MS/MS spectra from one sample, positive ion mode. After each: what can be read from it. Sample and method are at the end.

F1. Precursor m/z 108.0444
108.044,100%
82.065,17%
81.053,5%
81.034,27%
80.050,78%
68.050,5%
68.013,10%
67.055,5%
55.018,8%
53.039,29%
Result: Composition C6H6NO+; not identified further. Retention 263 s.
Peak assignments: 108.044 C6H6NO+ precursor | 81.034 C5H5O+ loss of HCN | 80.050 C5H6N+ loss of CO | 68.013 C3H2NO+ loss of C3H4 | 55.018 C3H3O+ loss of C3H3N | 53.039 C4H5+ loss of C2HNO

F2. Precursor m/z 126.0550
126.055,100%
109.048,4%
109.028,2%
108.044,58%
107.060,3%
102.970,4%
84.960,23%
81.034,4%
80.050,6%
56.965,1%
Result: Ion C6H8NO2+, likely [M+H]+ of C6H7NO2; structure open. Class: Phenols. Retention 273 s.
Structure candidates for C6H7NO2 [M+H]+, most likely first: 4-aminobenzene-1,3-diol, Nc1ccc(O)cc1O (11%) | 4-Aminocatechol, Nc1ccc(O)c(O)c1 (11%) | 3-aminobenzene-1,2-diol, Nc1cccc(O)c1O (7%) | 2-aminobenzene-1,3-diol, Nc1c(O)cccc1O (5%) | aminohydroquinone, Nc1cc(O)ccc1O (4%) | other (62%)
Peak assignments: 126.055 C6H8NO2+ precursor | 108.044 C6H6NO+ loss of H2O | 81.034 C5H5O+ loss of CH3NO | 80.050 C5H6N+ loss of CH2O2

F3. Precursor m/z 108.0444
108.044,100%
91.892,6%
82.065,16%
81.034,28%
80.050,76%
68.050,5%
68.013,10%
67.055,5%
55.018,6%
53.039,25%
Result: Composition C6H6NO+; not identified further. Retention 274 s.
Structure candidates, most likely first: 3-amino-4-hydroxycyclohexa-2,5-dien-1-one, NC1=CC(=O)C=CC1O as [M+H-H2O]+ (18%) | Pyridine-3-carbaldehyde, O=Cc1cccnc1 as [M+H]+ (5%) | other (77%)
Peak assignments: 108.044 C6H6NO+ precursor | 81.034 C5H5O+ loss of HCN | 80.050 C5H6N+ loss of CO | 68.013 C3H2NO+ loss of C3H4 | 55.018 C3H3O+ loss of C3H3N | 53.039 C4H5+ loss of C2HNO

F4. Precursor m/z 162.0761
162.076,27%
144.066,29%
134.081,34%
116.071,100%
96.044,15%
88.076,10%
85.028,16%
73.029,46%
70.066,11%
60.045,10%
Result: Composition C6H12NO4+; not identified further. Retention 282 s.
Peak assignments: 162.076 C6H12NO4+ precursor | 144.066 C6H10NO3+ loss of H2O | 134.081 C5H12NO3+ loss of CO | 116.071 C5H10NO2+ loss of CH2O2 | 96.044 C5H6NO+ loss of CH6O3 | 88.076 C4H10NO+ loss of C2H2O3 | 85.028 C4H5O2+ loss of C2H7NO2 | 73.029 C3H5O2+ loss of C3H7NO2 | 70.066 C4H8N+ loss of C2H4O4 | 60.045 C2H6NO+

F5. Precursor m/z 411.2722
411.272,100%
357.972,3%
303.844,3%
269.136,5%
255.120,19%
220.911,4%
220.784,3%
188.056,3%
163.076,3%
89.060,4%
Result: No annotation. Retention 284 s.

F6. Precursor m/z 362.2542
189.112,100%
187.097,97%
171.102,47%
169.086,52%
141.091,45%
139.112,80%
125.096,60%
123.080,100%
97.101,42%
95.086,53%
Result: Ion C18H36NO6+, likely [M+NH4]+ of C18H32O6; structure open. Retention 284 s.
Peak assignments: 189.112 C9H17O4+ | 187.097 C9H15O4+ | 171.102 C9H15O3+ | 169.086 C9H13O3+ | 141.091 C8H13O2+ | 139.112 C9H15O+ | 125.096 C8H13O+ | 123.080 C8H11O+ | 97.101 C7H13+ | 95.086 C7H11+

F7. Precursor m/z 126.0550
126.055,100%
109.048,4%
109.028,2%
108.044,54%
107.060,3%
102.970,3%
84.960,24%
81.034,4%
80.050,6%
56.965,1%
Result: Ion C6H8NO2+, likely [M+H]+ of C6H7NO2; structure open. Class: Phenols. Retention 286 s.
Structure candidates for C6H7NO2 [M+H]+, most likely first: 4-aminobenzene-1,3-diol, Nc1ccc(O)cc1O (11%) | 4-Aminocatechol, Nc1ccc(O)c(O)c1 (11%) | 3-aminobenzene-1,2-diol, Nc1cccc(O)c1O (7%) | 2-aminobenzene-1,3-diol, Nc1c(O)cccc1O (5%) | aminohydroquinone, Nc1cc(O)ccc1O (4%) | other (62%)
Peak assignments: 126.055 C6H8NO2+ precursor | 108.044 C6H6NO+ loss of H2O | 81.034 C5H5O+ loss of CH3NO | 80.050 C5H6N+ loss of CH2O2

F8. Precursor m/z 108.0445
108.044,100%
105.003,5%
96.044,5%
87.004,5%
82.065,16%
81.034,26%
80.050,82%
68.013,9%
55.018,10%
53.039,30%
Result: Composition C6H6NO+; not identified further. Retention 288 s.
Structure candidates, most likely first: 3-amino-4-hydroxycyclohexa-2,5-dien-1-one, NC1=CC(=O)C=CC1O as [M+H-H2O]+ (9%) | Pyridine-3-carbaldehyde, O=Cc1cccnc1 as [M+H]+ (5%) | other (86%)
Peak assignments: 108.044 C6H6NO+ precursor | 81.034 C5H5O+ loss of HCN | 80.050 C5H6N+ loss of CO | 68.013 C3H2NO+ loss of C3H4 | 55.018 C3H3O+ loss of C3H3N | 53.039 C4H5+ loss of C2HNO

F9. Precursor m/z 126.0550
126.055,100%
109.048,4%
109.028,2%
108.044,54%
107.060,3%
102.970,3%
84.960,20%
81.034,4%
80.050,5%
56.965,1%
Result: Ion C6H8NO2+, likely [M+H]+ of C6H7NO2; structure open. Class: Phenols. Retention 307 s.
Structure candidates for C6H7NO2 [M+H]+, most likely first: 4-aminobenzene-1,3-diol, Nc1ccc(O)cc1O (11%) | 4-Aminocatechol, Nc1ccc(O)c(O)c1 (11%) | 3-aminobenzene-1,2-diol, Nc1cccc(O)c1O (7%) | 2-aminobenzene-1,3-diol, Nc1c(O)cccc1O (5%) | aminohydroquinone, Nc1cc(O)ccc1O (4%) | other (62%)
Peak assignments: 126.055 C6H8NO2+ precursor | 108.044 C6H6NO+ loss of H2O | 81.034 C5H5O+ loss of CH3NO | 80.050 C5H6N+ loss of CH2O2

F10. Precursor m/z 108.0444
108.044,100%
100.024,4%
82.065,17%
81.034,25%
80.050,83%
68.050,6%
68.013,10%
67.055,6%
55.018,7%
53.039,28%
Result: Composition C6H6NO+; not identified further. Retention 308 s.
Structure candidates, most likely first: 3-amino-4-hydroxycyclohexa-2,5-dien-1-one, NC1=CC(=O)C=CC1O as [M+H-H2O]+ (9%) | Pyridine-3-carbaldehyde, O=Cc1cccnc1 as [M+H]+ (5%) | other (86%)
Peak assignments: 108.044 C6H6NO+ precursor | 81.034 C5H5O+ loss of HCN | 80.050 C5H6N+ loss of CO | 68.013 C3H2NO+ loss of C3H4 | 55.018 C3H3O+ loss of C3H3N | 53.039 C4H5+ loss of C2HNO

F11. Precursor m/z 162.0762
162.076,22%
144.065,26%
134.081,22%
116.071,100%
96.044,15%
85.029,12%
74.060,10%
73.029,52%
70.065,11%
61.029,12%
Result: Composition C6H12NO4+; not identified further. Retention 309 s.
Peak assignments: 162.076 C6H12NO4+ precursor | 144.065 C6H10NO3+ loss of H2O | 134.081 C5H12NO3+ loss of CO | 116.071 C5H10NO2+ loss of CH2O2 | 96.044 C5H6NO+ loss of CH6O3 | 85.029 C4H5O2+ loss of C2H7NO2 | 74.060 C3H8NO+ loss of C3H4O3 | 73.029 C3H5O2+ loss of C3H7NO2 | 70.065 C4H8N+ loss of C2H4O4 | 61.029 C2H5O2+

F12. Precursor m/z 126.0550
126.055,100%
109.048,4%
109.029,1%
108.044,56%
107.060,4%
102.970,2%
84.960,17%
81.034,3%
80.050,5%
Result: Ion C6H8NO2+, likely [M+H]+ of C6H7NO2; structure open. Class: Phenols. Retention 320 s.
Structure candidates for C6H7NO2 [M+H]+, most likely first: 4-aminobenzene-1,3-diol, Nc1ccc(O)cc1O (11%) | 4-Aminocatechol, Nc1ccc(O)c(O)c1 (11%) | 3-aminobenzene-1,2-diol, Nc1cccc(O)c1O (7%) | 2-aminobenzene-1,3-diol, Nc1c(O)cccc1O (5%) | aminohydroquinone, Nc1cc(O)ccc1O (4%) | other (62%)
Peak assignments: 126.055 C6H8NO2+ precursor | 108.044 C6H6NO+ loss of H2O | 81.034 C5H5O+ loss of CH3NO | 80.050 C5H6N+ loss of CH2O2

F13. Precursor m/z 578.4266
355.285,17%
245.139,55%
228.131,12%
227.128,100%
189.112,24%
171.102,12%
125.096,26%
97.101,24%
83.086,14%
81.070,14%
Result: Ion C30H60NO9+, likely [M+NH4]+ of C30H56O9; structure open. Class: Fatty Acyls. Retention 323 s.
Peak assignments: 355.285 C21H39O4+ | 245.139 C12H21O5+ | 227.128 C12H19O4+ | 189.112 C9H17O4+ | 171.102 C9H15O3+ | 125.096 C8H13O+ | 97.101 C7H13+ | 83.086 C6H11+ | 81.070 C6H9+

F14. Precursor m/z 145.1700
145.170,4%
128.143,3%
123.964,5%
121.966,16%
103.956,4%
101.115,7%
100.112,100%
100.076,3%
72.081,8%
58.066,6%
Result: Ion C8H21N2+, likely [M+H]+ of C8H20N2; structure open. Class: Organonitrogen compounds. Retention 323 s.
Structure candidates for C8H20N2 [M+H]+, most likely first: N,N'-diethylbutane-1,4-diamine, CCNCCCCNCC (32%) | other (68%)
Peak assignments: 145.170 C8H21N2+ precursor | 100.112 C6H14N+ loss of C2H7N | 72.081 C4H10N+ loss of C4H11N | 58.066 C3H8N+ loss of C5H13N

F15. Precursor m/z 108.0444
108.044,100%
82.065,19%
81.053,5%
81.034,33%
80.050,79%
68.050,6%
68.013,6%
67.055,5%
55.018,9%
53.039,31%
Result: Composition C6H6NO+; not identified further. Retention 328 s.
Peak assignments: 108.044 C6H6NO+ precursor | 81.034 C5H5O+ loss of HCN | 80.050 C5H6N+ loss of CO | 68.013 C3H2NO+ loss of C3H4 | 55.018 C3H3O+ loss of C3H3N | 53.039 C4H5+ loss of C2HNO

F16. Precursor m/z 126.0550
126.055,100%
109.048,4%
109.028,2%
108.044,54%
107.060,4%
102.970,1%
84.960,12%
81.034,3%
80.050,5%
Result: Ion C6H8NO2+, likely [M+H]+ of C6H7NO2; structure open. Class: Phenols. Retention 331 s.
Structure candidates for C6H7NO2 [M+H]+, most likely first: 4-aminobenzene-1,3-diol, Nc1ccc(O)cc1O (11%) | 4-Aminocatechol, Nc1ccc(O)c(O)c1 (11%) | 3-aminobenzene-1,2-diol, Nc1cccc(O)c1O (7%) | 2-aminobenzene-1,3-diol, Nc1c(O)cccc1O (5%) | aminohydroquinone, Nc1cc(O)ccc1O (4%) | other (62%)
Peak assignments: 126.055 C6H8NO2+ precursor | 108.044 C6H6NO+ loss of H2O | 81.034 C5H5O+ loss of CH3NO | 80.050 C5H6N+ loss of CH2O2

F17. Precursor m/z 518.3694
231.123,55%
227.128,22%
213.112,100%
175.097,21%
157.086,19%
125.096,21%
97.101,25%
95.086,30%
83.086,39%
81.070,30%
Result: Ion C27H52NO8+, likely [M+NH4]+ of C27H48O8; structure open. Retention 337 s.
Peak assignments: 231.123 C11H19O5+ | 227.128 C12H19O4+ | 213.112 C11H17O4+ | 175.097 C8H15O4+ | 157.086 C8H13O3+ | 125.096 C8H13O+ | 97.101 C7H13+ | 95.086 C7H11+ | 83.086 C6H11+ | 81.070 C6H9+

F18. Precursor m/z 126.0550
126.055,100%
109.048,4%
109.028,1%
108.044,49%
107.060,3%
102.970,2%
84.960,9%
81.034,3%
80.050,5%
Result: Composition C6H8NO2+; not identified further. Class: Phenols. Retention 343 s.
Peak assignments: 126.055 C6H8NO2+ precursor | 108.044 C6H6NO+ loss of H2O | 81.034 C5H5O+ loss of CH3NO | 80.050 C5H6N+ loss of CH2O2

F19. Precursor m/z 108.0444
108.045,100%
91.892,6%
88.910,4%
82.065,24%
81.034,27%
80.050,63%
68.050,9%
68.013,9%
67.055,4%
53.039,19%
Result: Composition C6H6NO+; not identified further. Retention 351 s.
Peak assignments: 108.045 C6H6NO+ precursor | 81.034 C5H5O+ loss of HCN | 80.050 C5H6N+ loss of CO | 68.013 C3H2NO+ loss of C3H4 | 53.039 C4H5+ loss of C2HNO

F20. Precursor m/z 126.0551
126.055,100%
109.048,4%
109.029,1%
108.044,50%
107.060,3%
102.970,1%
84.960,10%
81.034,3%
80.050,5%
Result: Ion C6H8NO2+, likely [M+H]+ of C6H7NO2; structure open. Class: Phenols. Retention 353 s.
Structure candidates for C6H7NO2 [M+H]+, most likely first: 4-aminobenzene-1,3-diol, Nc1ccc(O)cc1O (11%) | 4-Aminocatechol, Nc1ccc(O)c(O)c1 (11%) | 3-aminobenzene-1,2-diol, Nc1cccc(O)c1O (7%) | 2-aminobenzene-1,3-diol, Nc1c(O)cccc1O (5%) | aminohydroquinone, Nc1cc(O)ccc1O (4%) | other (62%)
Peak assignments: 126.055 C6H8NO2+ precursor | 108.044 C6H6NO+ loss of H2O | 81.034 C5H5O+ loss of CH3NO | 80.050 C5H6N+ loss of CH2O2

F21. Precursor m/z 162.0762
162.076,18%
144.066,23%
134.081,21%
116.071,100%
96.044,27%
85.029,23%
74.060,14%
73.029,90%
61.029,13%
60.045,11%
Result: Composition C6H12NO4+; not identified further. Retention 356 s.
Peak assignments: 162.076 C6H12NO4+ precursor | 144.066 C6H10NO3+ loss of H2O | 134.081 C5H12NO3+ loss of CO | 116.071 C5H10NO2+ loss of CH2O2 | 96.044 C5H6NO+ loss of CH6O3 | 85.029 C4H5O2+ loss of C2H7NO2 | 74.060 C3H8NO+ loss of C3H4O3 | 73.029 C3H5O2+ loss of C3H7NO2 | 61.029 C2H5O2+ | 60.045 C2H6NO+

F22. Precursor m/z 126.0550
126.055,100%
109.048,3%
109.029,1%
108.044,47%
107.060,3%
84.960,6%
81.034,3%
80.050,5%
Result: Ion C6H8NO2+, likely [M+H]+ of C6H7NO2; structure open. Class: Phenols. Retention 364 s.
Structure candidates for C6H7NO2 [M+H]+, most likely first: 4-aminobenzene-1,3-diol, Nc1ccc(O)cc1O (11%) | 4-Aminocatechol, Nc1ccc(O)c(O)c1 (11%) | 3-aminobenzene-1,2-diol, Nc1cccc(O)c1O (7%) | 2-aminobenzene-1,3-diol, Nc1c(O)cccc1O (5%) | aminohydroquinone, Nc1cc(O)ccc1O (4%) | other (62%)
Peak assignments: 126.055 C6H8NO2+ precursor | 108.044 C6H6NO+ loss of H2O | 81.034 C5H5O+ loss of CH3NO | 80.050 C5H6N+ loss of CH2O2

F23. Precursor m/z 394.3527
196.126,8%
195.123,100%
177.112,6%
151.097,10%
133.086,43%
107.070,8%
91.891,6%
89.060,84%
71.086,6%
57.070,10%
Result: Ion C21H48NO5+, likely [M+NH4]+ of C21H44O5; structure open. Class: Organooxygen compounds. Retention 375 s.
Structure candidates for C21H44O5 [M+NH4]+, most likely first: 2-[2-[2-(2-tridecoxyethoxy)ethoxy]ethoxy]ethanol, CCCCCCCCCCCCCOCCOCCOCCOCCO (13%) | 2-[2-[2-(2-tridecan-7-yloxyethoxy)ethoxy]ethoxy]ethanol, CCCCCCC(CCCCCC)OCCOCCOCCOCCO (6%) | CCCCCCCCCCCC(C)OCCOCCOCCOCCO (in silico) (4%) | other (77%)
Peak assignments: 195.123 C8H19O5+ | 151.097 C6H15O4+ | 107.070 C4H11O3+ | 71.086 C5H11+ | 57.070 C4H9+

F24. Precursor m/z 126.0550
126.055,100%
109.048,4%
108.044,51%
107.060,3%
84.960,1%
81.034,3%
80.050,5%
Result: Ion C6H8NO2+, likely [M+H]+ of C6H7NO2; structure open. Retention 376 s.
Structure candidates for C6H7NO2 [M+H]+, most likely first: 4-aminobenzene-1,3-diol, Nc1ccc(O)cc1O (11%) | 4-Aminocatechol, Nc1ccc(O)c(O)c1 (11%) | 3-aminobenzene-1,2-diol, Nc1cccc(O)c1O (7%) | 2-aminobenzene-1,3-diol, Nc1c(O)cccc1O (5%) | aminohydroquinone, Nc1cc(O)ccc1O (4%) | other (62%)
Peak assignments: 126.055 C6H8NO2+ precursor | 108.044 C6H6NO+ loss of H2O | 81.034 C5H5O+ loss of CH3NO | 80.050 C5H6N+ loss of CH2O2

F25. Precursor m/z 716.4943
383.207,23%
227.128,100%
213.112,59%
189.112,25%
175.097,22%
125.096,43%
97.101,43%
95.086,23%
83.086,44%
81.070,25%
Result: Ion C38H70NO11+, likely [M+NH4]+ of C38H66O11; structure open. Retention 386 s.
Peak assignments: 383.207 C20H31O7+ | 227.128 C12H19O4+ | 213.112 C11H17O4+ | 189.112 C9H17O4+ | 175.097 C8H15O4+ | 125.096 C8H13O+ | 97.101 C7H13+ | 95.086 C7H11+ | 83.086 C6H11+ | 81.070 C6H9+

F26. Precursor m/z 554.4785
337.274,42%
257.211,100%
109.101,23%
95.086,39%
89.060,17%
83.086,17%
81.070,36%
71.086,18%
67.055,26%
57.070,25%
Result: diacylglycerol; DG 12:0_18:2; C33H60O5; [M+NH4]+. Retention 386 s.
Peak assignments: 337.274 C21H37O3+ | 257.211 C15H29O3+ | 109.101 C8H13+ | 95.086 C7H11+ | 83.086 C6H11+ | 81.070 C6H9+ | 71.086 C5H11+ | 67.055 C5H7+ | 57.070 C4H9+

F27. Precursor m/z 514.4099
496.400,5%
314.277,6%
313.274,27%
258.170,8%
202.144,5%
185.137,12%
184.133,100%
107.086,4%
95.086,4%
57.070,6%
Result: Composition C29H56NO6+; not identified further. Class: Glycerolipids. Retention 402 s.
Peak assignments: 496.400 C29H54NO5+ loss of H2O | 313.274 C19H37O3+ | 258.170 C13H24NO4+ | 202.144 C10H20NO3+ | 184.133 C10H18NO2+ | 107.086 C8H11+ | 95.086 C7H11+ | 57.070 C4H9+

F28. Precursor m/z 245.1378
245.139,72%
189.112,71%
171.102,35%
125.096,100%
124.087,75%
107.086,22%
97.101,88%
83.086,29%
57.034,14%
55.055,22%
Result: Composition C12H21O5+; not identified further. Retention 411 s.
Peak assignments: 245.139 C12H21O5+ precursor | 189.112 C9H17O4+ loss of C3H4O | 171.102 C9H15O3+ loss of C3H6O2 | 125.096 C8H13O+ | 107.086 C8H11+ | 97.101 C7H13+ | 83.086 C6H11+ | 57.034 C3H5O+ | 55.055 C4H7+

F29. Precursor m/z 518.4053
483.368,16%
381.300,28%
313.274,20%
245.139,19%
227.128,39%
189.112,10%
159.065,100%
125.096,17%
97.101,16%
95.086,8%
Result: Ion C28H56NO7+, likely [M+NH4]+ of C28H52O7; structure open. Retention 418 s.
Peak assignments: 483.368 C28H51O6+ loss of H2O + NH3 | 313.274 C19H37O3+ | 245.139 C12H21O5+ | 227.128 C12H19O4+ | 189.112 C9H17O4+ | 159.065 C7H11O4+ | 125.096 C8H13O+ | 97.101 C7H13+ | 95.086 C7H11+

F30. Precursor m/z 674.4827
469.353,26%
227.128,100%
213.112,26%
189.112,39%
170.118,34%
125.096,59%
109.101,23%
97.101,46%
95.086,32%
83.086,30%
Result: Composition C36H68NO10+; not identified further. Class: Glycerolipids. Retention 419 s.
Peak assignments: 469.353 C27H49O6+ | 227.128 C12H19O4+ | 213.112 C11H17O4+ | 189.112 C9H17O4+ | 170.118 C9H16NO2+ | 125.096 C8H13O+ | 109.101 C8H13+ | 97.101 C7H13+ | 95.086 C7H11+ | 83.086 C6H11+

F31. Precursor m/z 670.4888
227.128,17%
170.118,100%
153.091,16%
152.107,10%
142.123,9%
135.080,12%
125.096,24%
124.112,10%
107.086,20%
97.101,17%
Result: Ion C37H68NO9+, likely [M+H]+ of C37H67NO9; structure open. Retention 420 s.
Peak assignments: 227.128 C12H19O4+ | 170.118 C9H16NO2+ | 153.091 C9H13O2+ | 152.107 C9H14NO+ | 142.123 C8H16NO+ | 135.080 C9H11O+ | 125.096 C8H13O+ | 124.112 C8H14N+ | 107.086 C8H11+ | 97.101 C7H13+

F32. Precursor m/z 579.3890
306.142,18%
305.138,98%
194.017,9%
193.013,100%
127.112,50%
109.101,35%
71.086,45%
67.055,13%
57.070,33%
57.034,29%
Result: Ion C33H55O8+, likely [M+H]+ of C33H54O8; structure open. Class: Benzene and substituted derivatives. Retention 424 s.
Peak assignments: 305.138 C17H21O5+ | 193.013 C9H5O5+ | 127.112 C8H15O+ | 109.101 C8H13+ | 71.086 C5H11+ | 67.055 C5H7+ | 57.070 C4H9+ | 57.034 C3H5O+

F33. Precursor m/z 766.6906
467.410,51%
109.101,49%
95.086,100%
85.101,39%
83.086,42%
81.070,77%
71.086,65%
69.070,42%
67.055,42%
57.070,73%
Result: Lipid: TG 44:1 (C47H88O6, [M+NH4]+). Only the total of carbons and double bonds is known. Retention 424 s.
Peak assignments: 467.410 C29H55O4+ | 109.101 C8H13+ | 95.086 C7H11+ | 85.101 C6H13+ | 83.086 C6H11+ | 81.070 C6H9+ | 71.086 C5H11+ | 69.070 C5H9+ | 67.055 C5H7+ | 57.070 C4H9+

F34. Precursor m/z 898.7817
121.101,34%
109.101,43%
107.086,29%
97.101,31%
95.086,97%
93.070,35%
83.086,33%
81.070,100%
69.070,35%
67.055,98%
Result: Ion C57H104NO6+, likely [M+NH4]+ of C57H100O6; structure open. Class: Glycerolipids. Retention 427 s.
Peak assignments: 121.101 C9H13+ | 109.101 C8H13+ | 107.086 C8H11+ | 97.101 C7H13+ | 95.086 C7H11+ | 93.070 C7H9+ | 83.086 C6H11+ | 81.070 C6H9+ | 69.070 C5H9+ | 67.055 C5H7+

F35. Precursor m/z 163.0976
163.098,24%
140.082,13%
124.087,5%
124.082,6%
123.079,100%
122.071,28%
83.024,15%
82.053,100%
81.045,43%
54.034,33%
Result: Composition C8H11N4+; not identified further. Retention 428 s.
Peak assignments: 163.098 C8H11N4+ precursor | 124.087 C6H10N3+ loss of C2HN | 123.079 C6H9N3+• | 122.071 C6H8N3+ loss of C2H3N | 81.045 C4H5N2+ loss of C4H6N2 | 54.034 C3H4N+

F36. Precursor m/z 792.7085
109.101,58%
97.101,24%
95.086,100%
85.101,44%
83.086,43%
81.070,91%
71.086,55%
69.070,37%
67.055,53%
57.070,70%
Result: Lipid: TG 46:2 (C49H90O6, [M+NH4]+). Only the total of carbons and double bonds is known. Retention 430 s.
Peak assignments: 109.101 C8H13+ | 97.101 C7H13+ | 95.086 C7H11+ | 85.101 C6H13+ | 83.086 C6H11+ | 81.070 C6H9+ | 71.086 C5H11+ | 69.070 C5H9+ | 67.055 C5H7+ | 57.070 C4H9+

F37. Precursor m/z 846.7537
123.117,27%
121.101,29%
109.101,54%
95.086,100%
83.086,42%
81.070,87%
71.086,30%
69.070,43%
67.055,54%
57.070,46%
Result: Ion C53H100NO6+, likely [M+NH4]+ of C53H96O6; structure open. Class: Glycerolipids. Retention 431 s.
Peak assignments: 123.117 C9H15+ | 121.101 C9H13+ | 109.101 C8H13+ | 95.086 C7H11+ | 83.086 C6H11+ | 81.070 C6H9+ | 71.086 C5H11+ | 69.070 C5H9+ | 67.055 C5H7+ | 57.070 C4H9+

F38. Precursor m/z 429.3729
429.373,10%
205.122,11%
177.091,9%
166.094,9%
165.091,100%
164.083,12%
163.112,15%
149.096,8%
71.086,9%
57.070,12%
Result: Composition C29H49O2+; not identified further. Class: Prenol lipids. Retention 432 s.
Structure candidates, most likely first: Cc1c(C)c2c(c(C)c1O)C=CC(C)(CCCC(C)CCCC(C)CCCC(C)C)O2 as [M+H]+ (12%) | Tocopherylquinone, CC1=C(C)C(=O)C(CCC(C)(O)CCCC(C)CCCC(C)CCCC(C)C)=C(C)C1=O as [M+H-H2O]+ (9%) | Cc1c(C)c2c(c(C)c1O)CCC(C)(CCCC(C)CCCC(C)CCCC(C)(C)O)O2 as [M+H-H2O]+ (4%) | 13-hydroxy-alpha-tocopherol, Cc1c(C)c2c(c(C)c1O)CCC(C)(CCCC(C)CCCC(C)CCCC(C)CO)O2 as [M+H-H2O]+ (3%) | other (72%)
Peak assignments: 429.373 C29H49O2+ precursor | 205.122 C13H17O2+ | 177.091 C11H13O2+ | 165.091 C10H13O2+ | 164.083 C10H12O2+• | 163.112 C11H15O+ | 149.096 C10H13O+ | 71.086 C5H11+ | 57.070 C4H9+

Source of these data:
Organism or sample type: Homo sapiens
Acquired on: Q Exactive
Sample: material: human milk
Tags: Human milk, Breastmilk
